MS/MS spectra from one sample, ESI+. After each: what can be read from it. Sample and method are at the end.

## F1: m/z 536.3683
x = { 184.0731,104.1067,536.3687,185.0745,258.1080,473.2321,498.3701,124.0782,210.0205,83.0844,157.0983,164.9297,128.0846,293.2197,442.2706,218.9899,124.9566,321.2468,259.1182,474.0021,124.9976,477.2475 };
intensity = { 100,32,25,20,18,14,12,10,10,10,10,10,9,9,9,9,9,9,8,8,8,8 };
label = ["C5H15NO4P+","C5H14NO+","C27H55NO7P+ (precursor)","","","","","","","","","","","","","","","","","","",""]
-> lysophosphatidylcholine; LPC 19:1; C27H54NO7P; [M+H]+. Double-bond position and branching are not determined. RT = 7.3 min

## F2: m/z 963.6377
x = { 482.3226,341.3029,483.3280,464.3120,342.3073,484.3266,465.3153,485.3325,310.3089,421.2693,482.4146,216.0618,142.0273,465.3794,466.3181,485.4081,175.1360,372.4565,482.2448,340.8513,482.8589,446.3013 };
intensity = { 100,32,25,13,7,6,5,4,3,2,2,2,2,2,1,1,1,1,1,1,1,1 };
label = ["","","","C23H47NO6P+","","","","","","","","","","","","","","","","","",""]
-> Composition C46H97N2O14P2+; not identified further. RT = 7.4 min

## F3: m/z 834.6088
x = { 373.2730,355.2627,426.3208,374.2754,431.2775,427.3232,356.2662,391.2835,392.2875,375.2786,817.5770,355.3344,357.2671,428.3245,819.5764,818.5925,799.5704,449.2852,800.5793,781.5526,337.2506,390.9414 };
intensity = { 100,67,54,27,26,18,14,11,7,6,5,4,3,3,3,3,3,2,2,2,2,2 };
label = ["C24H37O3+","C24H35O2+","C24H44NO5+","","C26H39O5+","","","C24H39O4+","","","","","","","","","","","","","",""]
-> Composition C48H84NO10+; not identified further. RT = 5.5 min

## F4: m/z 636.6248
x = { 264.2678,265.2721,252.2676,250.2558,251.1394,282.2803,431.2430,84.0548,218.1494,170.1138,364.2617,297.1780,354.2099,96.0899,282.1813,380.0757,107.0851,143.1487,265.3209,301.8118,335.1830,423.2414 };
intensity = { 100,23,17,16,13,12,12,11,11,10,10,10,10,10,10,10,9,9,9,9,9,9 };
label = ["C18H34N+","","C17H34N+","","","C18H36NO+","","","","","","","","","","","C8H11+","","","","",""]
-> Head-group and chain ions give ceramide: Cer 18:1;O2/23:0, C41H81NO3, [M+H]+. RT = 10.2 min

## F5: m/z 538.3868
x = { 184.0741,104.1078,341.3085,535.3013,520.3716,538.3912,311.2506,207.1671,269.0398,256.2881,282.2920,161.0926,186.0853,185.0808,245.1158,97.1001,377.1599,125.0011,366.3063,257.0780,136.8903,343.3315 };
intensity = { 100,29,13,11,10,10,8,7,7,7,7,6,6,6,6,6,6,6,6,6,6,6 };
label = ["C5H15NO4P+","C5H14NO+","C24H39N+•","","","C27H57NO7P+ (precursor)","","","","","","","","C9H13O4+","C8H22O6P+","","","","","C8H18O7P+","",""]
-> LPC 19:0, C27H56NO7P, [M+H]+; lysophosphatidylcholine by its class-specific fragments. Branching and the place of the chain on the backbone are not determined. RT = 7.8 min

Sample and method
Sample origin: Mus musculus
MS platform: maXis
Run details: extract: methanol-water (7:3); genotype: specific pathogen free; method: C18 reverse phase, ESI positive, maXis impact HD; material: duodenum tissue
Study: GF vs. SPF Mouse Duodenum
Repository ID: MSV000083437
